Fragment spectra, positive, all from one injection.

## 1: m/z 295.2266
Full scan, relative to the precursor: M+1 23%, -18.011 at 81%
(277.2164, 999) "C18H29O2+ (H2O lost)"
(295.2273, 373) "C18H31O3+ precursor"
(121.1012, 316) "C9H13+ (C9H18O3 lost)"
(135.1169, 205) "C10H15+ (C8H16O3 lost)"
(81.0704, 144) "C6H9+"
(93.0702, 141) "C7H9+"
(67.0543, 107) "C5H7+"
(107.0856, 103) "C8H11+ (C10H20O3 lost)"
(83.0860, 97) "C6H11+"
(95.0858, 96) "C7H11+"
(259.2049, 93) "C18H27O+ (2 H2O lost)"
(151.1117, 82) "C10H15O+ (C8H16O2 lost)"
(79.0547, 64) "C6H7+"
(147.1169, 61) "C11H15+ (C7H16O3 lost)"
(241.1950, 60) "C18H25+ (3 H2O lost)"
(133.1011, 53) "C10H13+ (C8H18O3 lost)"
(149.1322, 49) "C11H17+ (C7H14O3 lost)"
(163.1117, 48) "C11H15O+ (C7H16O2 lost)"
Ion formula C18H31O3+; adduct and structure open. tR 15.0 min. CE 30.

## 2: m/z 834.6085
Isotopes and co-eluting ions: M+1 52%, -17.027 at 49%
(355.2628, 999) "C24H35O2+"
(373.2733, 695) "C24H37O3+"
(426.3211, 291) "C24H44NO5+"
(391.2839, 63) "C24H39O4+"
(337.2523, 55) "C24H33O+"
(245.1537, 44) "C16H21O2+"
Ion formula C48H84NO10+; adduct and structure open. tR 14.9 min. CE 30.

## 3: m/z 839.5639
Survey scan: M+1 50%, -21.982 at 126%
(431.2768, 999) "C24H40NaO5+"
Ion formula C48H80NaO10+; adduct and structure open. Another ion of the same compound would help confirm this. tR 14.9 min. CE 30.

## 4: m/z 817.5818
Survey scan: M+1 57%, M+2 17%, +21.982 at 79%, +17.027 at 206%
(355.2628, 999) "C24H35O2+"
(373.2733, 647) "C24H37O3+"
(213.1638, 53) "C16H21+"
(337.2524, 52) "C24H33O+"
(245.1537, 46) "C16H21O2+"
Ion formula C48H81O10+; adduct and structure open. tR 14.9 min. CE 30.
Chance of each structure for C24H40O5 [2M+H]+: 30% cholic acid, CC(CCC(=O)O)C1CCC2C3C(O)CC4CC(O)CCC4(C)C3CC(O)C12C | 70% other

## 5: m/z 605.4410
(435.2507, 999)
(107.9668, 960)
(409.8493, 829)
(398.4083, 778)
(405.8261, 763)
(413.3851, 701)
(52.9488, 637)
No annotation. tR 15.1 min. CE 30.

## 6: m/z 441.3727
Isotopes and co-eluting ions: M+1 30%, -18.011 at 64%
(423.3623, 999) "C30H47O+ (H2O lost)"
(441.3743, 847) "C30H49O2+ precursor"
(95.0858, 750) "C7H11+"
(203.1797, 510) "C15H23+"
(109.1012, 477) "C8H13+"
(135.1169, 402) "C10H15+"
(163.1482, 397) "C12H19+"
(149.1327, 352) "C11H17+"
(107.0857, 350) "C8H11+"
(121.1013, 337) "C9H13+"
(161.1325, 328) "C12H17+"
(229.1954, 321) "C17H25+"
(215.1799, 284) "C16H23+"
(111.0804, 281) "C7H11O+"
(81.0705, 267) "C6H9+"
(175.1484, 263) "C13H19+"
(189.1640, 257) "C14H21+"
(217.1951, 257) "C16H25+"
Ion formula C30H49O2+; adduct and structure open. tR 15.0 min. CE 30.

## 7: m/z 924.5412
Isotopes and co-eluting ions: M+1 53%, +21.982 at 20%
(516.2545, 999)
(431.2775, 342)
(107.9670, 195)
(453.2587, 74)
Unassigned. tR 15.0 min. CE 30.

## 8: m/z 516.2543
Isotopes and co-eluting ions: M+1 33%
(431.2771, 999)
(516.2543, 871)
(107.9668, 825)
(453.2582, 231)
Unassigned. tR 14.9 min. CE 30.

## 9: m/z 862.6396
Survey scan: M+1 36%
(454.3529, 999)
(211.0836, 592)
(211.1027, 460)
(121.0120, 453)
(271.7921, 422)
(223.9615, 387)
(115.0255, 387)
Unknown. tR 15.0 min. CE 30.

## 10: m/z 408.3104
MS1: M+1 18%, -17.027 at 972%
(355.2633, 999) "C24H35O2+ (2 H2O + NH3 lost)"
(373.2736, 390) "C24H37O3+ (H2O + NH3 lost)"
(213.1639, 44) "C16H21+ (C8H21NO4 lost)"
(337.2531, 43) "C24H33O+ (H9NO3 lost)"
Ion formula C24H42NO4+; adduct and structure open. tR 15.0 min. CE 30.
Chance of each structure for C24H38O4 [M+NH4]+: 20% Apocholic acid, CC(CCC(=O)O)C1CCC2=C3CCC4CC(O)CCC4(C)C3CC(O)C21C | 7% 7alpha-hydroxy-3-oxo-5beta-cholan-24-oate, CC(CCC(=O)O)C1CCC2C3C(O)CC4CC(=O)CCC4(C)C3CCC12C | 73% other

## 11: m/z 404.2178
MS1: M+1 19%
(245.1286, 999) "C14H17N2O2+ (C7H13NO3 lost)"
(120.0809, 346) "C8H10N+"
(86.0970, 146) "C5H12N+"
(273.1229, 141) "C15H17N2O3+ (C6H13NO2 lost)"
(358.2121, 127) "C20H28N3O3+ (CH2O2 lost)"
(191.0819, 78) "C10H11N2O2+"
(223.1691, 69) "C14H23O2+ (C7H7N3O3 lost)"
(211.1423, 59)
(105.9201, 55)
(209.1089, 50)
Tentative composition C21H30N3O5+. tR 14.9 min. CE 30.

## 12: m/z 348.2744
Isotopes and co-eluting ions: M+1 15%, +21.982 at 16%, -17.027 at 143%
(277.2162, 999) "C18H29O2+ (H9NO3 lost)"
(295.2270, 363) "C18H31O3+ (2 H2O + NH3 lost)"
(121.1010, 132) "C9H13+"
(135.1170, 101) "C10H15+"
(67.0541, 56) "C5H7+"
(93.0699, 50) "C7H9+"
(313.2372, 46) "C18H33O4+ (H2O + NH3 lost)"
(259.2074, 41)
Ion formula C18H38NO5+; adduct and structure open. tR 15.0 min. CE 30.

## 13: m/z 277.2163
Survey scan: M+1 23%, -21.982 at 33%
(277.2162, 999) "C18H29O2+ precursor"
(121.1011, 373) "C9H13+ (C9H16O2 lost)"
(135.1167, 237) "C10H15+ (C8H14O2 lost)"
(93.0702, 160) "C7H9+ (C11H20O2 lost)"
(107.9668, 155)
(107.0854, 130) "C8H11+ (C10H18O2 lost)"
(67.0543, 130) "C5H7+"
(81.0704, 126) "C6H9+ (C12H20O2 lost)"
(79.0546, 108) "C6H7+ (C12H22O2 lost)"
(95.0859, 83) "C7H11+ (C11H18O2 lost)"
(149.1322, 56) "C11H17+ (C7H12O2 lost)"
(259.2055, 53) "C18H27O+ (H2O lost)"
(83.0859, 40) "C6H11+ (C12H18O2 lost)"
(159.1169, 36) "C12H15+ (C6H14O2 lost)"
(91.0543, 34) "C7H7+ (C11H22O2 lost)"
(69.0699, 28) "C5H9+"
(133.1014, 28) "C10H13+ (C8H16O2 lost)"
(109.1008, 26) "C8H13+ (C10H16O2 lost)"
Ion formula C18H29O2+; adduct and structure open. Co-elutes with scan 12, which gives this ion as a fragment: possibly formed in the source. tR 15.0 min. CE 30.

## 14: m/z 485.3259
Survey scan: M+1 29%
(467.3167, 999) "C30H43O4+ (H2O lost)"
(439.3204, 748) "C29H43O3+ (CH2O2 lost)"
(485.3257, 461) "C30H45O5+ precursor"
(421.3096, 422) "C29H41O2+ (CH2O2 + H2O lost)"
(175.1488, 407) "C13H19+"
(219.1390, 392) "C14H19O2+"
(449.3048, 390) "C30H41O3+ (2 H2O lost)"
(201.1637, 384) "C15H21+"
(133.1015, 294) "C10H13+"
(187.1486, 294) "C14H19+"
(229.1595, 275) "C16H21O+"
(95.0856, 234) "C7H11+"
(147.1167, 224) "C11H15+"
(109.1007, 219) "C8H13+"
(145.1012, 213) "C11H13+"
(163.1487, 213) "C12H19+"
(159.1172, 213) "C12H15+"
(81.0704, 208) "C6H9+"
Ion formula C30H45O5+; adduct and structure open. Likely class: Prenol lipids. tR 14.9 min. CE 30.

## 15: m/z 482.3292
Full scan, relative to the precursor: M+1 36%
(446.3093, 999) "C27H44NO2S+ (2 H2O lost)"
(108.0479, 619) "C3H10NOS+"
(382.3119, 465) "C26H40NO+ (CH8O3S lost)"
(464.3179, 379)
(400.3201, 211) "C26H42NO2+ (CH6O2S lost)"
(339.2685, 169) "C24H35O+ (C3H13NO3S lost)"
(98.0596, 143) "C5H8NO+"
(411.2907, 138)
(461.5359, 108)
(223.9504, 94)
(66.8812, 87)
C27H48NO4S+; most likely C27H47NO4S as [M+H]+. No structure assigned. tR 15.0 min. CE 30.
Chance of each structure for C27H47NO4S [M+H]+: 27% CC(CCC(=O)NCCS(C)=O)C1CCC2C3C(O)CC4CC(O)CCC4(C)C3CCC12C | 11% CC(CCC(=O)NCCS(C)=O)C1CCC2C3CCC4CC(O)CCC4(C)C3CC(O)C12C | 6% CC(CCC(=O)NCCS(C)=O)C1CCC2C3CC(O)C4CC(O)CCC4(C)C3CCC12C (in silico) | 56% other

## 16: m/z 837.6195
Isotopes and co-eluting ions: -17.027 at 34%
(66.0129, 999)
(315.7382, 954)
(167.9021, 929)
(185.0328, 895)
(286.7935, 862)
No annotation. tR 15.0 min. CE 30.

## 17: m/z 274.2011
(106.0864, 999)
(256.2632, 976)
(88.0761, 933)
(113.0594, 892) "C6H9O2+ (C8H19NO2 lost)"
(67.0544, 868) "C5H7+"
(109.1009, 535) "C8H13+ (C6H15NO4 lost)"
(257.1745, 454) "C14H25O4+ (NH3 lost)"
(85.0651, 449) "C5H9O+ (C9H19NO3 lost)"
(70.0652, 381)
(102.0912, 320)
(95.0496, 302) "C6H7O+ (C8H21NO3 lost)"
(57.0701, 234) "C4H9+"
(202.9082, 182)
(131.0701, 179) "C6H11O3+ (C8H17NO lost)"
(51.9850, 172)
(145.9412, 167)
Ion formula C14H28NO4+; adduct and structure open. tR 15.0 min. CE 30.

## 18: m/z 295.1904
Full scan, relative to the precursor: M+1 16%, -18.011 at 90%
(277.1803, 999) "C17H25O3+ (H2O lost)"
(137.0598, 514) "C8H9O2+ (C9H18O2 lost)"
(123.0440, 196) "C7H7O2+ (C10H20O2 lost)"
(249.1856, 125) "C16H25O2+ (CH2O2 lost)"
(277.2159, 110)
(231.1751, 67) "C16H23O+ (CH2O2 + H2O lost)"
(111.0442, 61) "C6H7O2+ (C11H20O2 lost)"
(81.0704, 57) "C6H9+"
(121.1011, 52) "C9H13+ (C8H14O4 lost)"
(295.1930, 46) "C17H27O4+ precursor"
(211.1889, 44)
C17H27O4+; most likely C17H26O4 as [M+H]+. No structure assigned. tR 15.1 min. CE 30.
Chance of each structure for C17H26O4 [M+H]+: 17% O=C(O)CCCCCCCCCCc1cc(O)cc(O)c1 (in silico) | 8% 11-(3,4-dihydroxyphenyl)undecanoic acid, O=C(O)CCCCCCCCCCc1ccc(O)c(O)c1 | 75% other

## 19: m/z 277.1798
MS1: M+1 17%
(137.0599, 999) "C8H9O2+ (C9H16O lost)"
(277.1802, 352) "C17H25O3+ precursor"
(231.1745, 134) "C16H23O+ (CH2O2 lost)"
(111.0440, 124) "C6H7O2+ (C11H18O lost)"
(249.1851, 119) "C16H25O2+ (CO lost)"
(81.0704, 96) "C6H9+ (C11H16O3 lost)"
(107.9668, 86)
(203.1796, 70) "C15H23+ (C2H2O3 lost)"
(161.0963, 51) "C11H13O+ (C6H12O2 lost)"
(109.0646, 49) "C7H9O+ (C10H16O2 lost)"
(147.1170, 46) "C11H15+ (C6H10O3 lost)"
(135.1171, 44) "C10H15+ (C7H10O3 lost)"
Ion formula C17H25O3+; adduct and structure open. tR 15.1 min. CE 30.

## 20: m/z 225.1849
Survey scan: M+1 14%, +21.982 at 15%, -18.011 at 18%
(81.0704, 999) "C6H9+ (C8H16O2 lost)"
(95.0858, 769) "C7H11+ (C7H14O2 lost)"
(69.0699, 474) "C5H9+ (C9H16O2 lost)"
(109.1013, 468) "C8H13+ (C6H12O2 lost)"
(93.0703, 443) "C7H9+ (C7H16O2 lost)"
(149.1327, 404) "C11H17+ (C3H8O2 lost)"
(105.0697, 393) "C8H9+ (C6H16O2 lost)"
(107.0854, 374) "C8H11+ (C6H14O2 lost)"
(55.0544, 350) "C4H7+ (C10H18O2 lost)"
(123.1164, 345) "C9H15+ (C5H10O2 lost)"
(71.0490, 342) "C4H7O+ (C10H18O lost)"
(189.1635, 338) "C14H21+ (2 H2O lost)"
(121.1009, 324) "C9H13+ (C5H12O2 lost)"
(99.0803, 307) "C6H11O+ (C8H14O lost)"
(225.1861, 305) "C14H25O2+ precursor"
(119.0855, 287) "C9H11+ (C5H14O2 lost)"
(83.0859, 285) "C6H11+ (C8H14O2 lost)"
(109.0644, 252) "C7H9O+ (C7H16O lost)"
Ion formula C14H25O2+; adduct and structure open. tR 15.0 min. CE 30.

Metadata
Instrument: Thermo Q Exactive Orbitrap
Study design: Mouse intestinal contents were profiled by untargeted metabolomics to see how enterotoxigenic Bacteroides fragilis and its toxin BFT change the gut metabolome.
Run type: pooled QC
Run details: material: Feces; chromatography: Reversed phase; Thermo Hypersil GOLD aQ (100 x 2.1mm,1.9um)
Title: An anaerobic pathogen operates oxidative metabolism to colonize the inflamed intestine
